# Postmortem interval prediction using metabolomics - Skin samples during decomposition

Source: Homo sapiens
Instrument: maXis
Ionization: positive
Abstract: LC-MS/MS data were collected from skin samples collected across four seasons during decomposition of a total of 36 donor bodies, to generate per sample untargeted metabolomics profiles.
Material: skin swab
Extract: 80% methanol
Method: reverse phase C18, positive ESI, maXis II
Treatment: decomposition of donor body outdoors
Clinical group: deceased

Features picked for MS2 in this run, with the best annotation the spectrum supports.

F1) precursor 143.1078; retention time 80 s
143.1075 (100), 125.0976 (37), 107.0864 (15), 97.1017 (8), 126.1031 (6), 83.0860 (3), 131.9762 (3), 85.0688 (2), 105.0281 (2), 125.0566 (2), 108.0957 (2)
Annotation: Fragments: 125.0976 C8H13O+, 107.0864 C8H11+. Ion C8H15O2+, likely [M+H]+ of C8H14O2; structure open. Class: Lactones. Confidence 0.96.
Ranked candidates for C8H14O2 [M+H]+: CCCC1CCCC(=O)O1 (0.21); gamma-Octanolactone, CCCCC1CCC(=O)O1 (0.12); none of these (0.67)

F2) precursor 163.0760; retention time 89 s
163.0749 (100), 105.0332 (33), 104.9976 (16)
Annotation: Composition C10H11O2+; not identified further. Confidence 1.00.
Ranked candidates: Benzoylacetone, CC(=O)CC(=O)c1ccccc1 as [M+H]+ (0.16); Allyl benzoate, C=CCOC(=O)c1ccccc1 as [M+H]+ (0.16); 3-hydroxypropyl benzoate, O=C(OCCCO)c1ccccc1 as [M+H-H2O]+ (0.05); none of these (0.63)

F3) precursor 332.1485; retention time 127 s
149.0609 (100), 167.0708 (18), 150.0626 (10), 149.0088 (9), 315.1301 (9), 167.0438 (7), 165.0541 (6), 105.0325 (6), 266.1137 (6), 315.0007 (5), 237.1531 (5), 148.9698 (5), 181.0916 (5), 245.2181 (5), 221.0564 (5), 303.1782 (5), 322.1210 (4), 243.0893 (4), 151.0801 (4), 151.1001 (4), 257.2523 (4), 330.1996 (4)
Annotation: Peaks explained: 167.0708 C9H11O3+, 165.0541 C9H9O3+, 149.0609 C9H9O2+. Composition C18H22NO5+; not identified further. Confidence 0.93.

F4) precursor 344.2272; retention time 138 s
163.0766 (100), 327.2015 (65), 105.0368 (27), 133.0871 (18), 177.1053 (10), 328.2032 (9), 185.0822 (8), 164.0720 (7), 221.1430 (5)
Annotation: C14H30O8, seen as [M+NH4]+; assigned to heptaethylene glycol, OCCOCCOCCOCCOCCOCCOCCO. Confidence 0.92.
Ranked candidates for C14H30O8 [M+NH4]+: heptaethylene glycol, OCCOCCOCCOCCOCCOCCOCCO (0.92); none of these (0.08)

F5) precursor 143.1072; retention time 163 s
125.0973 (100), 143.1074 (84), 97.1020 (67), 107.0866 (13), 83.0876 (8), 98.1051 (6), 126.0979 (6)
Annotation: Main product ions: 125.0973 C8H13O+, 107.0866 C8H11+, 97.1020 C7H13+. Ion C8H15O2+, likely [M+H]+ of C8H14O2; structure open. Class: Lactones. Confidence 0.98.
Ranked candidates for C8H14O2 [M+H]+: CCCC1CCCC(=O)O1 (0.29); gamma-Octanolactone, CCCCC1CCC(=O)O1 (0.12); none of these (0.59)

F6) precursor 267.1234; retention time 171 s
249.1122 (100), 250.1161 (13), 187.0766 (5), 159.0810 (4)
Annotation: Ion C14H19O5+, likely [M+H]+ of C14H18O5; structure open. Confidence 0.97.

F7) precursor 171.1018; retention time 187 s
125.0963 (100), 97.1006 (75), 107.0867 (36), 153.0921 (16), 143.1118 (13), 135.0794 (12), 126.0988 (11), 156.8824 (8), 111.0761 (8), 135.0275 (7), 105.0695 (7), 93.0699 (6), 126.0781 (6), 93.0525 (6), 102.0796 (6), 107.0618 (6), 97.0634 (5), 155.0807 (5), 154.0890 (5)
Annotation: Composition C9H15O3+; not identified further. Confidence 0.98.

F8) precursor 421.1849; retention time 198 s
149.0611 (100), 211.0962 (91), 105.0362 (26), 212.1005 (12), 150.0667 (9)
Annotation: Assigned ions: 211.0962 C11H15O4+, 149.0611 C9H9O2+. Composition C22H29O8+; not identified further. Class: Benzene and substituted derivatives. Confidence 1.00.

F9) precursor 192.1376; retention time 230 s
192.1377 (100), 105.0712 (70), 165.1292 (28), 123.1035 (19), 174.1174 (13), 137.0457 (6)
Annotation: Ion C12H18NO+, likely [M+H]+ of C12H17NO; structure open. Class: Benzene and substituted derivatives. Confidence 0.91.
Ranked candidates for C12H17NO [M+H]+: N-Phenethylisobutyramide, CC(C)C(=O)NCCc1ccccc1 (0.15); 4-(2-phenylethyl)morpholine, c1ccc(CCN2CCOCC2)cc1 (0.03); 2-methyl-N-[(4-methylphenyl)methyl]propanamide, Cc1ccc(CNC(=O)C(C)C)cc1 (0.03); none of these (0.79)

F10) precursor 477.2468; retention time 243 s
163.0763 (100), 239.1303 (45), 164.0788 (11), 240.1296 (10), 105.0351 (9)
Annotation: Composition C26H37O8+; not identified further. Class: Benzene and substituted derivatives. Confidence 0.99.
Ranked candidates for C13H18O4 [2M+H]+: 1-(2-hydroxypropoxy)propan-2-yl benzoate, CC(O)COCC(C)OC(=O)c1ccccc1 (0.30); 3-(3-hydroxypropoxy)propyl benzoate, O=C(OCCCOCCCO)c1ccccc1 (0.12); 1-(1-hydroxypropan-2-yloxy)propan-2-yl benzoate, CC(CO)OCC(C)OC(=O)c1ccccc1 (0.08); 2-(2-hydroxypropoxy)propyl benzoate, CC(O)COC(C)COC(=O)c1ccccc1 (0.07); none of these (0.43)

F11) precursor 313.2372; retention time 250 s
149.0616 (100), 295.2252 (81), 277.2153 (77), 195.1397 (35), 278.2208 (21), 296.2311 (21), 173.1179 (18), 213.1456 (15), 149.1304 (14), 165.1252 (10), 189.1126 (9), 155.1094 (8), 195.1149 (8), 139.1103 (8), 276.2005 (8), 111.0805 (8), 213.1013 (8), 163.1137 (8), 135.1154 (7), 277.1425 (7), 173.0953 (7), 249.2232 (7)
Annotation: Composition C18H33O4+; not identified further. Confidence 1.00.

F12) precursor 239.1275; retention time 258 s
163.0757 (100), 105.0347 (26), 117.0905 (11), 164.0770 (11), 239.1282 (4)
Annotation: Ion C13H19O4+, likely [M+H]+ of C13H18O4; structure open. Class: Benzene and substituted derivatives. Confidence 0.99.
Ranked candidates for C13H18O4 [M+H]+: 1-(2-hydroxypropoxy)propan-2-yl benzoate, CC(O)COCC(C)OC(=O)c1ccccc1 (0.30); 3-(3-hydroxypropoxy)propyl benzoate, O=C(OCCCOCCCO)c1ccccc1 (0.12); 2-(2-hydroxypropoxy)propyl benzoate, CC(O)COC(C)COC(=O)c1ccccc1 (0.06); 1-(1-hydroxypropan-2-yloxy)propan-2-yl benzoate, CC(CO)OCC(C)OC(=O)c1ccccc1 (0.06); 2-(1-hydroxypropan-2-yloxy)propyl benzoate, CC(CO)OC(C)COC(=O)c1ccccc1 (0.03); none of these (0.43)

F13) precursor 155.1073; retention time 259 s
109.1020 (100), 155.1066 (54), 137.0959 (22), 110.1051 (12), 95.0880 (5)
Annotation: Assigned ions: 137.0959 C9H13O+, 109.1020 C8H13+. Ion C9H15O2+, likely [M+H]+ of C9H14O2; structure open. Confidence 0.98.
Ranked candidates for C9H14O2 [M+H]+: 2-nonen-4-olide, CCCCCC1C=CC(=O)O1 (0.43); 2-butan-2-yl-2,3-dihydropyran-6-one, CCC(C)C1CC=CC(=O)O1 (0.05); 2-butyl-3-methyl-2H-furan-5-one, CCCCC1OC(=O)C=C1C (0.03); none of these (0.49)

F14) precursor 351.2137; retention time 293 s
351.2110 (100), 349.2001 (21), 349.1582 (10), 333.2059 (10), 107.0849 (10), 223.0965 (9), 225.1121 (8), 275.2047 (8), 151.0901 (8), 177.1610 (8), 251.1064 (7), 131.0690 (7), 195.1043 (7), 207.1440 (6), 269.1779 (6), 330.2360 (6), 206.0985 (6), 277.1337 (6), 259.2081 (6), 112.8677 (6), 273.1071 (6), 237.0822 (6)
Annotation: No annotation.

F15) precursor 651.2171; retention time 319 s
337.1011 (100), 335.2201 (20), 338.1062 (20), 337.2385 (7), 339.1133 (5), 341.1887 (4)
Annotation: Composition C36H36NaO10+; not identified further. Confidence 0.98.

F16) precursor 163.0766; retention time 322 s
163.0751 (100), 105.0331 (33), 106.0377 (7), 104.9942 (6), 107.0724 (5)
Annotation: Composition C10H11O2+; not identified further. Possibly formed in the source. Confidence 1.00.

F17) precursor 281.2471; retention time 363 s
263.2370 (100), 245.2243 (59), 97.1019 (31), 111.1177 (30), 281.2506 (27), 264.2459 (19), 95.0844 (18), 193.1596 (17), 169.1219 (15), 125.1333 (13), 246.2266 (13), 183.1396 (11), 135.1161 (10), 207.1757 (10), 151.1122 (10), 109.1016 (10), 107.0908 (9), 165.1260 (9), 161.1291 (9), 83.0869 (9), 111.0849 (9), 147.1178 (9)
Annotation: Ion C18H33O2+, likely [M+H]+ of C18H32O2; structure open. Class: Fatty Acyls. Confidence 0.81.

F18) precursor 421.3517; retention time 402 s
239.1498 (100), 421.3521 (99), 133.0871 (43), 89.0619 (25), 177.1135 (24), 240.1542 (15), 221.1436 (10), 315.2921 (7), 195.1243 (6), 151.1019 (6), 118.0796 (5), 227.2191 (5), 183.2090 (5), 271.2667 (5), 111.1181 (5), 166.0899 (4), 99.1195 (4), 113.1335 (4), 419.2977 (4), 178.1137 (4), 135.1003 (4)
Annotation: Assigned ions: 315.2921 C19H39O3+, 239.1498 C10H23O6+. Ion C23H49O6+, likely [M+H]+ of C23H48O6; structure open. Class: Organooxygen compounds. Confidence 0.93.
Ranked candidates for C23H48O6 [M+H]+: 2-[2-[2-[2-(2-tridecoxyethoxy)ethoxy]ethoxy]ethoxy]ethanol, CCCCCCCCCCCCCOCCOCCOCCOCCOCCO (0.46); CC(C)CC(C)CC(C)CC(C)COCCOCCOCCOCCOCCO (0.04); CC(C)CC(C)CCCC(C)CCOCCOCCOCCOCCOCCO (0.03); none of these (0.47)

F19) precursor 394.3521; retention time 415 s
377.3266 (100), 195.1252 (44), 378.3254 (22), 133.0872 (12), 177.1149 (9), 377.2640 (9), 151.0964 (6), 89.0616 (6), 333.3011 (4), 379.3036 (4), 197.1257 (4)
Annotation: Peaks explained: 378.3254 C20H44NO5+, 377.3266 C21H45O5+. Composition C21H48NO5+; not identified further. Class: Organooxygen compounds. Confidence 0.99.

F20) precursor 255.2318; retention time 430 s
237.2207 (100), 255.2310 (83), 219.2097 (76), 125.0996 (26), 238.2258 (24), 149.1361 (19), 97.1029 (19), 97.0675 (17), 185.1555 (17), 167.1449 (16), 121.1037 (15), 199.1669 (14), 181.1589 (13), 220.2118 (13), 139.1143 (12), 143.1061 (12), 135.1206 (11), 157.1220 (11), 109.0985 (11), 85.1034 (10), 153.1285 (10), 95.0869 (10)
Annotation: Composition C16H31O2+; not identified further. Confidence 1.00.

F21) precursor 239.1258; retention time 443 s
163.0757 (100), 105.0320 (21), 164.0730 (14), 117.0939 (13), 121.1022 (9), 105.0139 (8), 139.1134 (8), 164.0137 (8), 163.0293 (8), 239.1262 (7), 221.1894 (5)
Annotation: Peaks explained: 163.0757 C10H11O2+, 121.1022 C9H13+, 105.0320 C7H5O+. Ion C13H19O4+, likely [M+H]+ of C13H18O4; structure open. Class: Benzene and substituted derivatives. Confidence 0.91.
Ranked candidates for C13H18O4 [M+H]+: 1-(2-hydroxypropoxy)propan-2-yl benzoate, CC(O)COCC(C)OC(=O)c1ccccc1 (0.19); 1-(1-hydroxypropan-2-yloxy)propan-2-yl benzoate, CC(CO)OCC(C)OC(=O)c1ccccc1 (0.09); 2-(2-hydroxypropoxy)propyl benzoate, CC(O)COC(C)COC(=O)c1ccccc1 (0.08); 3-(3-hydroxypropoxy)propyl benzoate, O=C(OCCCOCCCO)c1ccccc1 (0.06); 2-(1-hydroxypropan-2-yloxy)propyl benzoate, CC(CO)OC(C)COC(=O)c1ccccc1 (0.04); none of these (0.54)

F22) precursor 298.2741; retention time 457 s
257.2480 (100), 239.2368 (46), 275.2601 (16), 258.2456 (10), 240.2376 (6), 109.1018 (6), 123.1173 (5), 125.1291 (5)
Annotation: Composition C18H36NO2+; not identified further. Confidence 0.95.

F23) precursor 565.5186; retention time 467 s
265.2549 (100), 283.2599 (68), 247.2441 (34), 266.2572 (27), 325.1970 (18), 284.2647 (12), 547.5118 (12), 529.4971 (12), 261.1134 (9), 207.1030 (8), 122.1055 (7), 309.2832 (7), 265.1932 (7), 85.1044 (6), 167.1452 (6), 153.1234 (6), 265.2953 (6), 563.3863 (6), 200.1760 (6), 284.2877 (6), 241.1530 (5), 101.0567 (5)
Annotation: Peaks explained: 265.2549 C18H33O+, 247.2441 C18H31+. Composition C36H69O4+; not identified further. Confidence 0.98.
